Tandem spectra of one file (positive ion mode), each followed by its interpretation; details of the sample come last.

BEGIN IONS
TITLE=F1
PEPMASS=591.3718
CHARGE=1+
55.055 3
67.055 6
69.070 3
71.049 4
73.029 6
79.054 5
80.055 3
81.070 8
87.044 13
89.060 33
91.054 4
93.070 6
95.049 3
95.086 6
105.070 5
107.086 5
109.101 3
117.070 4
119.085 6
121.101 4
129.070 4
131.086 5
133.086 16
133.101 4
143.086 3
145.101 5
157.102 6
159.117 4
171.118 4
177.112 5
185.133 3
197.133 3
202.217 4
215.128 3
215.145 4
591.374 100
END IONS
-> Ion C28H56NaO11+, likely [M+Na]+ of C28H56O11; structure open. Another ion of the same compound would help confirm this. Confidence 0.92. RT 296 s.
Assigned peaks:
  m/z 591.374 C28H56NaO11+ (precursor)
  m/z 215.128 C11H19O4+
  m/z 197.133 C15H17+
  m/z 185.133 C14H17+
  m/z 177.112 C8H17O4+
  m/z 171.118 C13H15+
  m/z 159.117 C12H15+
  m/z 157.102 C12H13+
  m/z 145.101 C11H13+
  m/z 143.086 C11H11+
  m/z 131.086 C10H11+
  m/z 129.070 C10H9+
  m/z 121.101 C9H13+
  m/z 119.085 C9H11+
  m/z 117.070 C9H9+
  m/z 109.101 C8H13+
  m/z 107.086 C8H11+
  m/z 105.070 C8H9+
  m/z 95.086 C7H11+
  m/z 95.049 C6H7O+
  m/z 93.070 C7H9+
  m/z 91.054 C7H7+
  m/z 89.060 C4H9O2+
  m/z 87.044 C4H7O2+
  m/z 81.070 C6H9+
  m/z 79.054 C6H7+
  m/z 73.029 C3H5O2+
  m/z 71.049 C4H7O+
  m/z 69.070 C5H9+
  m/z 67.055 C5H7+
  m/z 55.055 C4H7+

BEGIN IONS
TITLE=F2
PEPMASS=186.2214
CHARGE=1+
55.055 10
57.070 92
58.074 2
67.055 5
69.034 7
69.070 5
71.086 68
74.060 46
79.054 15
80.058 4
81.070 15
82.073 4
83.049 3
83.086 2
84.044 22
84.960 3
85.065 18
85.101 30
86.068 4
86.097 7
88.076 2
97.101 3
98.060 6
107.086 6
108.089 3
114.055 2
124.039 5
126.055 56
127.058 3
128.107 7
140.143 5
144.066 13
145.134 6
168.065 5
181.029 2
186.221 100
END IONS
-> Ion formula C12H28N+; adduct and structure open. Confidence 0.98. RT 340 s.
Assigned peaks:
  m/z 186.221 C12H28N+ (precursor)
  m/z 86.097 C5H12N+
  m/z 85.101 C6H13+
  m/z 71.086 C5H11+
  m/z 69.070 C5H9+
  m/z 57.070 C4H9+
  m/z 55.055 C4H7+

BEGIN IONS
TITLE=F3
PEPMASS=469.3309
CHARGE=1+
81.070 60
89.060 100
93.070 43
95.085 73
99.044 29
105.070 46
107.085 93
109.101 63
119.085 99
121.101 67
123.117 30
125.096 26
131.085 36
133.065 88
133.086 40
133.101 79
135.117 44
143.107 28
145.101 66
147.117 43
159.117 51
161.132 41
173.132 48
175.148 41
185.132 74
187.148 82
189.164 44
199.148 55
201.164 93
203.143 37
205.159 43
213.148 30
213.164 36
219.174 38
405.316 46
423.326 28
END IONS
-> Ion C30H45O4+, likely [M+H]+ of C30H44O4; structure open. Confidence 0.78. RT 278 s.
Assigned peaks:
  m/z 423.326 C29H43O2+ (CH2O2 lost)
  m/z 405.316 C29H41O+ (CH2O2 + H2O lost)
  m/z 219.174 C15H23O+
  m/z 213.164 C16H21+
  m/z 213.148 C12H21O3+
  m/z 205.159 C14H21O+
  m/z 203.143 C14H19O+
  m/z 201.164 C15H21+
  m/z 199.148 C15H19+
  m/z 189.164 C14H21+
  m/z 187.148 C14H19+
  m/z 185.132 C14H17+
  m/z 175.148 C13H19+
  m/z 173.132 C13H17+
  m/z 161.132 C12H17+
  m/z 159.117 C12H15+
  m/z 147.117 C11H15+
  m/z 145.101 C11H13+
  m/z 143.107 C8H15O2+
  m/z 135.117 C10H15+
  m/z 133.065 C9H9O+
  m/z 131.085 C10H11+
  m/z 125.096 C8H13O+
  m/z 123.117 C9H15+
  m/z 121.101 C9H13+
  m/z 119.085 C9H11+
  m/z 109.101 C8H13+
  m/z 107.085 C8H11+
  m/z 105.070 C8H9+
  m/z 99.044 C5H7O2+
  m/z 95.085 C7H11+
  m/z 93.070 C7H9+
  m/z 81.070 C6H9+
Structure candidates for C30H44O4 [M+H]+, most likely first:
  8% CC1(C(=O)O)CCC2(C)CCC3(C)C(=C2C1)CC(=O)C1C2(C)CCC(=O)C(C)(C)C2CCC13C
  3% CC1(C)CCC23CCC4(C)C(CCC5C6(C)CC(=O)C(=O)C(C)(C)C6CCC54C)C2C1OC3=O
  89% something else

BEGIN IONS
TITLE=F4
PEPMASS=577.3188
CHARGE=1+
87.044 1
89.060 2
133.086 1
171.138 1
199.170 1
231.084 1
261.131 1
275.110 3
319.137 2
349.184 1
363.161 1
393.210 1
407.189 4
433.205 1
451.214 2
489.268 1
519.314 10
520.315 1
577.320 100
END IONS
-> Ion C26H50NaO12+, likely [M+Na]+ of C26H50O12; structure open. Confidence 0.97. RT 317 s.
Assigned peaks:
  m/z 577.320 C26H50NaO12+ (precursor)
  m/z 451.214 C18H36NaO11+
  m/z 433.205 C18H34NaO10+
  m/z 407.189 C16H32NaO10+
  m/z 363.161 C14H28NaO9+
  m/z 319.137 C12H24NaO8+
  m/z 275.110 C10H20NaO7+
  m/z 261.131 C10H22NaO6+
  m/z 231.084 C8H16NaO6+
  m/z 199.170 C12H23O2+
  m/z 171.138 C10H19O2+
  m/z 89.060 C4H9O2+
  m/z 87.044 C4H7O2+
Structure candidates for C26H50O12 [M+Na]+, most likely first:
  34% CCCCCCCC(=O)OCCOCCOCCOCCOCCOCCOCCOCCOCC(=O)O
  28% CCCCC(CC)C(=O)OCCOCCOCCOCCOCCOCCOCCOCCOCC(=O)O
  38% something else

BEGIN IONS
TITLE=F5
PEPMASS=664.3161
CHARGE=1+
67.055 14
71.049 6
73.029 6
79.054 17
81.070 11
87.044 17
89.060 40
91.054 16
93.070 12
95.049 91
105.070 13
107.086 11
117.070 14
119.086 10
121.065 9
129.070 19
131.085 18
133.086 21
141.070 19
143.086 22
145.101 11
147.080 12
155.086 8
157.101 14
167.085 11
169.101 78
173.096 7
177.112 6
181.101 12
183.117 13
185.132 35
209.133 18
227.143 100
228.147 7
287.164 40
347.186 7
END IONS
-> Ion C30H50NO15+, likely [M+NH4]+ of C30H46O15; structure open. Confidence 0.91. RT 300 s.
Assigned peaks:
  m/z 347.186 C20H27O5+
  m/z 287.164 C18H23O3+
  m/z 227.143 C16H19O+
  m/z 209.133 C16H17+
  m/z 185.132 C14H17+
  m/z 183.117 C14H15+
  m/z 181.101 C14H13+
  m/z 177.112 C8H17O4+
  m/z 173.096 C12H13O+
  m/z 169.101 C13H13+
  m/z 167.085 C13H11+
  m/z 157.101 C12H13+
  m/z 155.086 C12H11+
  m/z 147.080 C10H11O+
  m/z 145.101 C11H13+
  m/z 143.086 C11H11+
  m/z 141.070 C11H9+
  m/z 131.085 C10H11+
  m/z 129.070 C10H9+
  m/z 121.065 C8H9O+
  m/z 119.086 C9H11+
  m/z 117.070 C9H9+
  m/z 107.086 C8H11+
  m/z 105.070 C8H9+
  m/z 95.049 C6H7O+
  m/z 93.070 C7H9+
  m/z 91.054 C7H7+
  m/z 89.060 C4H9O2+
  m/z 87.044 C4H7O2+
  m/z 81.070 C6H9+
  m/z 79.054 C6H7+
  m/z 73.029 C3H5O2+
  m/z 71.049 C4H7O+
  m/z 67.055 C5H7+

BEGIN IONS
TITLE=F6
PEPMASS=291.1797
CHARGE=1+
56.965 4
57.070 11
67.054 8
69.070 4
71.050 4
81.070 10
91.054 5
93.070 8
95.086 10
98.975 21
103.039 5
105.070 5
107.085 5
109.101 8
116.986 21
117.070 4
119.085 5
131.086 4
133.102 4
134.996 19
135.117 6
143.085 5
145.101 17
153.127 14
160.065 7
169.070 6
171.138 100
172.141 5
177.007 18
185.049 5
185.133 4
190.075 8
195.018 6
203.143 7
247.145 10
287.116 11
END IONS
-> Ion formula C14H27O6+; adduct and structure open. Another ion of the same compound would help confirm this. Confidence 0.90. RT 307 s.
Assigned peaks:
  m/z 171.138 C10H19O2+
  m/z 169.070 C5H13O6+
  m/z 153.127 C10H17O+
  m/z 145.101 C11H13+
  m/z 143.085 C11H11+
  m/z 135.117 C10H15+
  m/z 119.085 C9H11+
  m/z 117.070 C9H9+
  m/z 109.101 C8H13+
  m/z 107.085 C8H11+
  m/z 105.070 C8H9+
  m/z 103.039 C4H7O3+
  m/z 95.086 C7H11+
  m/z 93.070 C7H9+
  m/z 91.054 C7H7+
  m/z 81.070 C6H9+
  m/z 67.054 C5H7+
  m/z 57.070 C4H9+

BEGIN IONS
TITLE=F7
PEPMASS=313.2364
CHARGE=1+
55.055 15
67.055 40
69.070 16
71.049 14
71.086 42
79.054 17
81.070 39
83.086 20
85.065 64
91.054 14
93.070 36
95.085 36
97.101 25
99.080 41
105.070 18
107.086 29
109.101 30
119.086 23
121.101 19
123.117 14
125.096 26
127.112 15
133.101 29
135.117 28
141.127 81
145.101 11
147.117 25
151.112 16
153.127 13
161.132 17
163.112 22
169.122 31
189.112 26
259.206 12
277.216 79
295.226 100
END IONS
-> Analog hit: FA 18:2;O | [M+H]+ | delta +15.9949 | +O. That gives C18H32O4 ([M+H]+). Treat the relationship as a lead only. RT 286 s.
Assigned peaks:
  m/z 295.226 C18H31O3+ (H2O lost)
  m/z 277.216 C18H29O2+ (2 H2O lost)
  m/z 259.206 C18H27O+ (3 H2O lost)
  m/z 189.112 C9H17O4+
  m/z 169.122 C10H17O2+
  m/z 163.112 C11H15O+
  m/z 161.132 C12H17+
  m/z 153.127 C10H17O+
  m/z 151.112 C10H15O+
  m/z 147.117 C11H15+
  m/z 145.101 C11H13+
  m/z 135.117 C10H15+
  m/z 127.112 C8H15O+
  m/z 125.096 C8H13O+
  m/z 123.117 C9H15+
  m/z 121.101 C9H13+
  m/z 119.086 C9H11+
  m/z 109.101 C8H13+
  m/z 107.086 C8H11+
  m/z 105.070 C8H9+
  m/z 99.080 C6H11O+
  m/z 97.101 C7H13+
  m/z 95.085 C7H11+
  m/z 93.070 C7H9+
  m/z 91.054 C7H7+
  m/z 85.065 C5H9O+
  m/z 83.086 C6H11+
  m/z 81.070 C6H9+
  m/z 79.054 C6H7+
  m/z 71.086 C5H11+
  m/z 71.049 C4H7O+
  m/z 69.070 C5H9+
  m/z 67.055 C5H7+
  m/z 55.055 C4H7+

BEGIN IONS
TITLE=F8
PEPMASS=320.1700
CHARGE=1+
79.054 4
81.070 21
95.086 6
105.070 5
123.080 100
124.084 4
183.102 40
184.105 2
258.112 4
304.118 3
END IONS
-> Ion C14H26NO7+, likely [M+NH4]+ of C14H22O7; structure open. Confidence 0.99. RT 214 s.
Assigned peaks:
  m/z 183.102 C10H15O3+
  m/z 123.080 C8H11O+
  m/z 105.070 C8H9+
  m/z 95.086 C7H11+
  m/z 81.070 C6H9+
  m/z 79.054 C6H7+
Structure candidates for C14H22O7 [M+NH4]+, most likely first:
  10% (3,4-diacetyloxy-5,6-dimethyloxan-2-yl)methyl acetate, CC(=O)OCC1OC(C)C(C)C(OC(C)=O)C1OC(C)=O
  3% CC(=O)OCC1OC(C)C(OC(C)=O)C(OC(C)=O)C1C
  87% something else

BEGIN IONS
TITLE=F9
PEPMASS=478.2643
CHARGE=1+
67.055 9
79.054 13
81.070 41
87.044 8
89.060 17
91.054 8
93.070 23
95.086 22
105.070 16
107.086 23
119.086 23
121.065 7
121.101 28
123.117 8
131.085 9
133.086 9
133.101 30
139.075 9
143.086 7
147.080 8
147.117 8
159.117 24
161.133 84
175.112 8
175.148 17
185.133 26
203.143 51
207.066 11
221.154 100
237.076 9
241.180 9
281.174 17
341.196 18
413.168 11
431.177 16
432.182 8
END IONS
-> Ion C22H40NO10+, likely [M+NH4]+ of C22H36O10; structure open. Confidence 0.97. RT 299 s.
Assigned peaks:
  m/z 341.196 C18H29O6+
  m/z 281.174 C16H25O4+
  m/z 241.180 C14H25O3+
  m/z 237.076 C12H13O5+
  m/z 221.154 C14H21O2+
  m/z 207.066 C11H11O4+
  m/z 203.143 C14H19O+
  m/z 185.133 C14H17+
  m/z 175.148 C13H19+
  m/z 175.112 C12H15O+
  m/z 161.133 C12H17+
  m/z 159.117 C12H15+
  m/z 147.117 C11H15+
  m/z 147.080 C10H11O+
  m/z 143.086 C11H11+
  m/z 139.075 C8H11O2+
  m/z 131.085 C10H11+
  m/z 123.117 C9H15+
  m/z 121.101 C9H13+
  m/z 121.065 C8H9O+
  m/z 119.086 C9H11+
  m/z 107.086 C8H11+
  m/z 105.070 C8H9+
  m/z 95.086 C7H11+
  m/z 93.070 C7H9+
  m/z 91.054 C7H7+
  m/z 89.060 C4H9O2+
  m/z 87.044 C4H7O2+
  m/z 81.070 C6H9+
  m/z 79.054 C6H7+
  m/z 67.055 C5H7+

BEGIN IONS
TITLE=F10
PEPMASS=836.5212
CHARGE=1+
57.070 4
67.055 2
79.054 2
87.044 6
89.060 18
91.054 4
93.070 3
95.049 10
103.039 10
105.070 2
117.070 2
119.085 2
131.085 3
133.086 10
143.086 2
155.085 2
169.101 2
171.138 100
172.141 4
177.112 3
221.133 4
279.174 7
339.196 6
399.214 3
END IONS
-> Ion C38H78NO18+, likely [M+NH4]+ of C38H74O18; structure open. Confidence 0.91. RT 323 s.
Assigned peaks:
  m/z 339.196 C22H27O3+
  m/z 279.174 C20H23O+
  m/z 171.138 C10H19O2+
  m/z 103.039 C4H7O3+
  m/z 95.049 C6H7O+
  m/z 89.060 C4H9O2+
  m/z 87.044 C4H7O2+
  m/z 57.070 C4H9+
Structure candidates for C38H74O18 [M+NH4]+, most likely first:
  9% CCCCCCCC(=O)OCCOCCOCCOCCOCCOCCOCCOCCOCCOCCOCCOCCOCCOCCOCC(=O)O (in silico)
  4% CC(C)(C)OC(=O)COCCOCCOCCOCCOCCOCCOCCOCCOCCOCCOCCOCCOCCOCC(=O)OC(C)(C)C
  3% CCCCC(CC)C(=O)OCCOCCOCCOCCOCCOCCOCCOCCOCCOCCOCCOCCOCCOCCOCC(=O)O (in silico)
  84% something else

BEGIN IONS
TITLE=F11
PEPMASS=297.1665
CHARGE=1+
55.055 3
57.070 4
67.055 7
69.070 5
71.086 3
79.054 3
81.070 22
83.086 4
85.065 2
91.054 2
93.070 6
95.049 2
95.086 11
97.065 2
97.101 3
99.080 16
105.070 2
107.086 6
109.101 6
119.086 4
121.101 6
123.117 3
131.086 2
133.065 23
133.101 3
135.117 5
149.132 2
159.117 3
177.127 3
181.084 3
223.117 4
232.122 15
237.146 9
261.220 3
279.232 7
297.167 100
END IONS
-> Ion formula C14H26NaO5+; adduct and structure open. Another ion of the same compound would help confirm this. Confidence 0.91. RT 326 s.
Assigned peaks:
  m/z 297.167 C14H26NaO5+ (precursor)
  m/z 237.146 C12H22NaO3+ (C2H4O2 lost)
  m/z 181.084 C8H14NaO3+
  m/z 177.127 C12H17O+
  m/z 159.117 C12H15+
  m/z 149.132 C11H17+
  m/z 135.117 C10H15+
  m/z 133.065 C9H9O+
  m/z 131.086 C10H11+
  m/z 123.117 C9H15+
  m/z 121.101 C9H13+
  m/z 119.086 C9H11+
  m/z 109.101 C8H13+
  m/z 107.086 C8H11+
  m/z 105.070 C8H9+
  m/z 99.080 C6H11O+
  m/z 97.101 C7H13+
  m/z 97.065 C6H9O+
  m/z 95.086 C7H11+
  m/z 95.049 C6H7O+
  m/z 93.070 C7H9+
  m/z 91.054 C7H7+
  m/z 85.065 C5H9O+
  m/z 83.086 C6H11+
  m/z 81.070 C6H9+
  m/z 79.054 C6H7+
  m/z 71.086 C5H11+
  m/z 69.070 C5H9+
  m/z 67.055 C5H7+
  m/z 57.070 C4H9+
  m/z 55.055 C4H7+

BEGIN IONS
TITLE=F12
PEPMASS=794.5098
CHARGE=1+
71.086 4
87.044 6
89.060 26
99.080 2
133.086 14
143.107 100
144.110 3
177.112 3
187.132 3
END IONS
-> Ion C36H76NO17+, likely [M+NH4]+ of C36H72O17; structure open. Confidence 0.95. RT 283 s.
Assigned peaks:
  m/z 143.107 C8H15O2+
  m/z 89.060 C4H9O2+
  m/z 87.044 C4H7O2+
  m/z 71.086 C5H11+
Structure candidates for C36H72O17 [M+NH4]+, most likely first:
  15% CCCCCC(=O)OCCOCCOCCOCCOCCOCCOCCOCCOCCOCCOCCOCCOCCOCCOCCO (in silico)
  7% CCC(C)(C)C(=O)OCCOCCOCCOCCOCCOCCOCCOCCOCCOCCOCCOCCOCCOCCOCCO
  78% something else

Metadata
Source: Homo sapiens
Mass spectrometer: Q Exactive
Study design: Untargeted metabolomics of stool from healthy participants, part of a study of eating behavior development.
Method: C18 RP-UHPLC, Q Exactive, positive mode
Material: stool
Extract: ethanol-water (9:1)
Clinical group: healthy
Project: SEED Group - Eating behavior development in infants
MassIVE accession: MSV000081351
